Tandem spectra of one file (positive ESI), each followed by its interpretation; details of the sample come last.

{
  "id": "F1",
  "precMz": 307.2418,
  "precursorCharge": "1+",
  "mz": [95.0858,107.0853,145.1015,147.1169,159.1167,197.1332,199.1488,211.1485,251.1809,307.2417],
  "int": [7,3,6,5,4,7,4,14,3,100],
  "assignment": ["C7H11+","C8H11+","C11H13+","C11H15+","C12H15+","C15H17+","C15H19+","C16H19+","","C23H31+ (precursor)"]
}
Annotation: Composition C23H31+; not identified further. (p = 0.99). tR 5.5 min.

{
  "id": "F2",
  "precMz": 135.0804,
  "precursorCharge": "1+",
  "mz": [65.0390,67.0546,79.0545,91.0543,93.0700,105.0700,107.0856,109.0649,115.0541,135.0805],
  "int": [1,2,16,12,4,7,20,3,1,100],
  "assignment": ["C5H5+","C5H7+","C6H7+","C7H7+","C7H9+","C8H9+","C8H11+","C7H9O+","","C9H11O+ (precursor)"]
}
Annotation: Composition C9H11O+; not identified further. (p = 1.00). tR 5.5 min.

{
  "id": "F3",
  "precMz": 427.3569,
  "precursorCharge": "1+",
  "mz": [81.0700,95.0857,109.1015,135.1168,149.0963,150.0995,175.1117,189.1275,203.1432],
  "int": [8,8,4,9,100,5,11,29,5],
  "assignment": ["C6H9+","C7H11+","C8H13+","C10H15+","C10H13O+","","C12H15O+","C13H17O+","C14H19O+"]
}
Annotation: Composition C29H47O2+; not identified further. (p = 1.00). tR 5.5 min.

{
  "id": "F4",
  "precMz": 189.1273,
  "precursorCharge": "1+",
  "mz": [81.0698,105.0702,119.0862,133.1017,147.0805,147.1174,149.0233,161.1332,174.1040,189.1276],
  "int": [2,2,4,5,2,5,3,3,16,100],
  "assignment": ["C6H9+","C8H9+","C9H11+","C10H13+","C10H11O+","C11H15+","","C12H17+","C12H14O+•","C13H17O+ (precursor)"]
}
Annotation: Composition C13H17O+; not identified further. May be an in-source fragment. (p = 1.00). tR 5.5 min.

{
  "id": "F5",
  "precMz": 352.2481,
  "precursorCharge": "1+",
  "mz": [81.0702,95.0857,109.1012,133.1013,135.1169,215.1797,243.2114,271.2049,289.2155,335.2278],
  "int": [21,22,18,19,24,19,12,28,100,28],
  "assignment": ["C6H9+","C7H11+","C8H13+","C10H13+","C10H15+","C16H23+","C18H27+","C19H27O+","C19H29O2+",""]
}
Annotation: Ion C20H34NO4+, likely [M+NH4]+ of C20H30O4; structure open. (p = 0.96). tR 5.6 min.

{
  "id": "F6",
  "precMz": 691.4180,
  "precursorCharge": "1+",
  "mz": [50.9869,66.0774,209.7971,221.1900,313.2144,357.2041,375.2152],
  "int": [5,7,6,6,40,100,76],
  "assignment": ["","","","C15H25O+","C19H30NaO2+","C20H30NaO4+","C20H32NaO5+"]
}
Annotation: Composition C40H60NaO8+; not identified further. (p = 0.99). tR 5.6 min.

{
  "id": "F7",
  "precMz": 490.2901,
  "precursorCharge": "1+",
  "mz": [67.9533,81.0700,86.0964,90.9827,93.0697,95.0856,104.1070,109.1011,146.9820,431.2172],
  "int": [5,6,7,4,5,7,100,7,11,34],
  "assignment": ["","C6H9+","C5H12N+","","C7H9+","C7H11+","C5H14NO+","C8H13+","C2H5NaO4P+","C19H37NaO7P+"]
}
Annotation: Lipid LPC 14:0 (C22H46NO7P, [M+Na]+); chains and positions are not fixed. (p = 0.97). tR 5.6 min.

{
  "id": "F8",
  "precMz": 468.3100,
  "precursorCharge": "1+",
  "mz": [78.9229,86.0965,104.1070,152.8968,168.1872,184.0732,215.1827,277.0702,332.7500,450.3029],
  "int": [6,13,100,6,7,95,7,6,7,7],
  "assignment": ["","C5H12N+","C5H14NO+","","","C5H15NO4P+","","","",""]
}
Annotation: [M+H]+ of LPC 14:0, C22H46NO7P (rule-based lipid annotation). Branching and the place of the chain on the backbone are not determined. tR 5.6 min.

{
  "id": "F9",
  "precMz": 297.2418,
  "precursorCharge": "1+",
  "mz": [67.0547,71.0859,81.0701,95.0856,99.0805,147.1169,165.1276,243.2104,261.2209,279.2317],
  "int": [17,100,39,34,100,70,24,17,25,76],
  "assignment": ["C5H7+","C5H11+","C6H9+","C7H11+","C6H11O+","C11H15+","C11H17O+","C18H27+","C18H29O+","C18H31O2+"]
}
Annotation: Composition C18H33O3+; not identified further. (p = 1.00). tR 5.6 min.

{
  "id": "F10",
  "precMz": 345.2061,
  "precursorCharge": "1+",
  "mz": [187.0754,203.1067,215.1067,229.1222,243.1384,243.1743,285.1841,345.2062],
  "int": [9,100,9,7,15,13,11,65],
  "assignment": ["C12H11O2+","C13H15O2+","C14H15O2+","C15H17O2+","C16H19O2+","C17H23O+","C19H25O2+","C21H29O4+ (precursor)"]
}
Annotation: Ion C21H29O4+, likely [M+H]+ of C21H28O4; structure open. Class: Prenol lipids. (p = 0.99). tR 5.7 min.
Chance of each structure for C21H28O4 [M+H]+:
  COC(=O)C1(C)CCCC2(C)c3cc(O)c(C(C)C)cc3C(=O)CC12 (0.13)
  COC(=O)C1(C)CCCC2(C)c3cc(OC)c(C(C)=O)cc3CCC12 (0.10)
  COC(=O)C1(C)CCCC2(C)c3ccc(C(C)C)cc3OC(=O)CC12 (0.05)
  something else (0.72)

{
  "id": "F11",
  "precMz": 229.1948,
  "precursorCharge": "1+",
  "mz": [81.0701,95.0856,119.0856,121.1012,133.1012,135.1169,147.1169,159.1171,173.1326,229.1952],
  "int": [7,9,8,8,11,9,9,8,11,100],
  "assignment": ["C6H9+","C7H11+","C9H11+","C9H13+","C10H13+","C10H15+","C11H15+","C12H15+","C13H17+","C17H25+ (precursor)"]
}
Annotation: Composition C17H25+; not identified further. (p = 0.99). tR 5.7 min.

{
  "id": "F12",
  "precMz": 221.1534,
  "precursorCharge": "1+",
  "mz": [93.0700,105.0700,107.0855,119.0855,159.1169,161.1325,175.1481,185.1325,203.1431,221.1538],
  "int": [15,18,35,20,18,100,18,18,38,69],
  "assignment": ["C7H9+","C8H9+","C8H11+","C9H11+","C12H15+","C12H17+","C13H19+","C14H17+","C14H19O+","C14H21O2+ (precursor)"]
}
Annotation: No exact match. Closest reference: Walleminone, C=C1CC(O)C(O)C(C)C(=O)CC2C1CC2(C)C ([M+H-H2O]+ 235.1693), shifted by -14.0157 (-CH2). That gives C14H21O2+. The scaffold is a hypothesis. tR 5.7 min.

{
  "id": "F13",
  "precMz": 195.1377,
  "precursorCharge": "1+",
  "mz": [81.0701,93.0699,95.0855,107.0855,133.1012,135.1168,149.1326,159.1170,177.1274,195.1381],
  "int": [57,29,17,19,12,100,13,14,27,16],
  "assignment": ["C6H9+","C7H9+","C7H11+","C8H11+","C10H13+","C10H15+","C11H17+","C12H15+","C12H17O+","C12H19O2+ (precursor)"]
}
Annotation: Composition C12H19O2+; not identified further. (p = 1.00). tR 5.7 min.

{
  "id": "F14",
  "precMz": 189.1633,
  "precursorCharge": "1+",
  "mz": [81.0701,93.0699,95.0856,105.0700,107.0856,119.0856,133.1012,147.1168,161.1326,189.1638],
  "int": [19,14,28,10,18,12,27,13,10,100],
  "assignment": ["C6H9+","C7H9+","C7H11+","C8H9+","C8H11+","C9H11+","C10H13+","C11H15+","C12H17+","C14H21+ (precursor)"]
}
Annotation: Composition C14H21+; not identified further. (p = 1.00). tR 5.7 min.

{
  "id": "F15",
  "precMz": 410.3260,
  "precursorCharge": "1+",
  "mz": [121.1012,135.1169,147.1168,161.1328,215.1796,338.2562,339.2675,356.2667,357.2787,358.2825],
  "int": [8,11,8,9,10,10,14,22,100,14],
  "assignment": ["C9H13+","C10H15+","C11H15+","C12H17+","C16H23+","","C24H35O+","","C24H37O2+",""]
}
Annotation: Tentative: Deoxycholic acid (C24H40O4, [M+NH4]+), CC(CCC(=O)O)C1CCC2C3CCC4CC(O)CCC4(C)C3CC(O)C12C, or a close isomer. The spectrum does not separate it from ChenoDeoxyCholic acid (CC(CCC(=O)O)C1CCC2C3C(O)CC4CC(O)CCC4(C)C3CCC12C). tR 5.8 min.

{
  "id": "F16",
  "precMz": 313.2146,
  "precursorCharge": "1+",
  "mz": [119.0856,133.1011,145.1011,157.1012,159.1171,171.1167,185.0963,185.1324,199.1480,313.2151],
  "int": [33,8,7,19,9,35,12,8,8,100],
  "assignment": ["C9H11+","C10H13+","C11H13+","C12H13+","C12H15+","C13H15+","C13H13O+","C14H17+","C15H19+","C21H29O2+ (precursor)"]
}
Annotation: Ion formula probably C21H29O2+. (p = 0.81). tR 5.8 min.

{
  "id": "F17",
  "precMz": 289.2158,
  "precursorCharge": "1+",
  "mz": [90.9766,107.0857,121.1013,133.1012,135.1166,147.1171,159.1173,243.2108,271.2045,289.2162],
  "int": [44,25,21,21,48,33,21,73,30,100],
  "assignment": ["","C8H11+","C9H13+","C10H13+","C10H15+","C11H15+","C12H15+","C18H27+","","C19H29O2+ (precursor)"]
}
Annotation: Composition C19H29O2+; not identified further. (p = 1.00). tR 5.8 min.

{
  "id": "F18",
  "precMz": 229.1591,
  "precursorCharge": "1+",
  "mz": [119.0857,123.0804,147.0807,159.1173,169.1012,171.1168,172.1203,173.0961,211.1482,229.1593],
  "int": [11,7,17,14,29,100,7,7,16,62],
  "assignment": ["C9H11+","C8H11O+","C10H11O+","C12H15+","C13H13+","C13H15+","","C12H13O+","C16H19+","C16H21O+ (precursor)"]
}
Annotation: Composition C16H21O+; not identified further. May be an in-source fragment. (p = 1.00). tR 5.8 min.

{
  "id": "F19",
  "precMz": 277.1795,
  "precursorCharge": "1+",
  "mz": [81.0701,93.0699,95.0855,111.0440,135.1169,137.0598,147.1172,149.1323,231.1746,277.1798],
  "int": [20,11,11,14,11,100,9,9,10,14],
  "assignment": ["C6H9+","C7H9+","C7H11+","C6H7O2+","C10H15+","C8H9O2+","C11H15+","C11H17+","C16H23O+","C17H25O3+ (precursor)"]
}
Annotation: Composition C17H25O3+; not identified further. (p = 1.00). tR 5.8 min.

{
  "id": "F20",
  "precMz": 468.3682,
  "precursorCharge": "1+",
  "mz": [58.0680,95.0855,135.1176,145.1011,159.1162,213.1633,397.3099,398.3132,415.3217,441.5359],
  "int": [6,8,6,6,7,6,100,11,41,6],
  "assignment": ["","","","C11H13+","C12H15+","C16H21+","C27H41O2+","","C27H43O3+",""]
}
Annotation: C27H46O5, [M+NH4]+: trihydroxycholestanoic acid or an isomer (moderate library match). CC(CCCC(C)C1CCC2C3C(O)CC4CC(O)CCC4(C)C3CC(O)C12C)C(=O)O. tR 5.8 min.

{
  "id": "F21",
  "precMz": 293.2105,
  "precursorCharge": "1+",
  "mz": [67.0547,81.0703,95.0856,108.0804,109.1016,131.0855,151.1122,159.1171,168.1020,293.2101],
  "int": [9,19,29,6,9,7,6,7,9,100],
  "assignment": ["C5H7+","C6H9+","C7H11+","","C8H13+","C10H11+","C10H15O+","C12H15+","","C18H29O3+ (precursor)"]
}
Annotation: Composition C18H29O3+; not identified further. (p = 0.95). tR 5.9 min.

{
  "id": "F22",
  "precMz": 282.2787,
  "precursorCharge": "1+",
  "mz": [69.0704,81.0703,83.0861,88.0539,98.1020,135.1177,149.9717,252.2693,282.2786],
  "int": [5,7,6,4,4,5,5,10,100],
  "assignment": ["C5H9+","C6H9+","C6H11+","","","C10H15+","","C17H34N+","C18H36NO+ (precursor)"]
}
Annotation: Composition C18H36NO+; not identified further. (p = 0.96). tR 5.9 min.

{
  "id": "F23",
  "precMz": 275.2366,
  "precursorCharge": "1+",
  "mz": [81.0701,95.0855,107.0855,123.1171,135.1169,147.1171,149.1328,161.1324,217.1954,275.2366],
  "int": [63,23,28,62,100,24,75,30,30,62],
  "assignment": ["C6H9+","C7H11+","C8H11+","C9H15+","C10H15+","C11H15+","C11H17+","C12H17+","C16H25+","C19H31O+ (precursor)"]
}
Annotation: Composition C19H31O+; not identified further. (p = 1.00). tR 5.9 min.

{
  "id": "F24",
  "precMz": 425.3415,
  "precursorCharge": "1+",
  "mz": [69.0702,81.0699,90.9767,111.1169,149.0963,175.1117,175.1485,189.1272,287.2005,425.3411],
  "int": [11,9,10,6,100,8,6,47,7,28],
  "assignment": ["C5H9+","C6H9+","","C8H15+","C10H13O+","C12H15O+","C13H19+","C13H17O+","C19H27O2+","C29H45O2+ (precursor)"]
}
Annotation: Composition C29H45O2+; not identified further. (p = 1.00). tR 5.9 min.

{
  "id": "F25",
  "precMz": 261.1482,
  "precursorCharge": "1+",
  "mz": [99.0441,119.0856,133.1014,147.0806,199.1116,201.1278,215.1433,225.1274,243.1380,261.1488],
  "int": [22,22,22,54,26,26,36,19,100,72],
  "assignment": ["C5H7O2+","C9H11+","C10H13+","C10H11O+","C14H15O+","C14H17O+","C15H19O+","C16H17O+","C16H19O2+","C16H21O3+ (precursor)"]
}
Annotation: Ion C16H21O3+, likely [M+H]+ of C16H20O3; structure open. (p = 0.80). tR 5.9 min.
Chance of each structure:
  CC(O)C=CC1C=CC(=O)C1=CCCCCCC(=O)O as [M+H-H2O]+ (0.05)
  CC=CCC1C=CC(=O)C1=CCC1CCCC(=O)O1 as [M+H]+ (0.05)
  something else (0.90)

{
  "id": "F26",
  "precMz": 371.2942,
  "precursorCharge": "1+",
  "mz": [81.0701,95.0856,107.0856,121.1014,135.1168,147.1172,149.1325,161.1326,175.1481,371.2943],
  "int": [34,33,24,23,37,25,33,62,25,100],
  "assignment": ["C6H9+","C7H11+","C8H11+","C9H13+","C10H15+","C11H15+","C11H17+","C12H17+","C13H19+","C25H39O2+ (precursor)"]
}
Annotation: Composition C25H39O2+; not identified further. Class: Steroids and steroid derivatives. (p = 1.00). tR 6.1 min.

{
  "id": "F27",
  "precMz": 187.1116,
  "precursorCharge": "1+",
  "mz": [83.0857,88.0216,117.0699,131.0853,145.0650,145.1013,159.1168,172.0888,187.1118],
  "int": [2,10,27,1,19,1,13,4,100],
  "assignment": ["C6H11+","","C9H9+","C10H11+","C10H9O+","C11H13+","C12H15+","C12H12O+•","C13H15O+ (precursor)"]
}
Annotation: Composition C13H15O+; not identified further. (p = 1.00). tR 6.1 min.

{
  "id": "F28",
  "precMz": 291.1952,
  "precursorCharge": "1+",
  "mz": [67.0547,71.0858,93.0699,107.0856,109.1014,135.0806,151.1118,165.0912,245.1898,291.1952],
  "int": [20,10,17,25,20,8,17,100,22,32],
  "assignment": ["C5H7+","C5H11+","C7H9+","C8H11+","C8H13+","C9H11O+","C10H15O+","C10H13O2+","C17H25O+","C18H27O3+ (precursor)"]
}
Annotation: Composition C18H27O3+; not identified further. (p = 0.99). tR 6.2 min.

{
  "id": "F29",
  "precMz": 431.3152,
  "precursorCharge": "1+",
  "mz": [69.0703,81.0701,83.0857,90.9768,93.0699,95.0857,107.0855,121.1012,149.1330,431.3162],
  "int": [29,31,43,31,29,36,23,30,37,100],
  "assignment": ["C5H9+","C6H9+","C6H11+","","C7H9+","C7H11+","C8H11+","C9H13+","C11H17+","C27H43O4+ (precursor)"]
}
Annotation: Composition C27H43O4+; not identified further. (p = 0.95). tR 6.2 min.

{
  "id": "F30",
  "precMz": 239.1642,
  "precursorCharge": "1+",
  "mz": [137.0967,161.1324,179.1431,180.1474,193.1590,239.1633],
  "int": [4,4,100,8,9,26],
  "assignment": ["C9H13O+","C12H17+","C12H19O+","","C13H21O+","C14H23O3+ (precursor)"]
}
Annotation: Composition C14H23O3+; not identified further. (p = 1.00). tR 6.2 min.

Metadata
Sample origin: Rattus norvegicus
Mass spectrometer: Q Exactive
Preparation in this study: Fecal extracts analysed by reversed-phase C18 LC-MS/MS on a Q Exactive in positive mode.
Run details: treatment: prebiotic diet; material: feces; setting: normal light-dark cycle
Study: ONR Primary - Rat - fecal
Tags: ONR, Stool, metabolomics, sleep, GNPS
Accession: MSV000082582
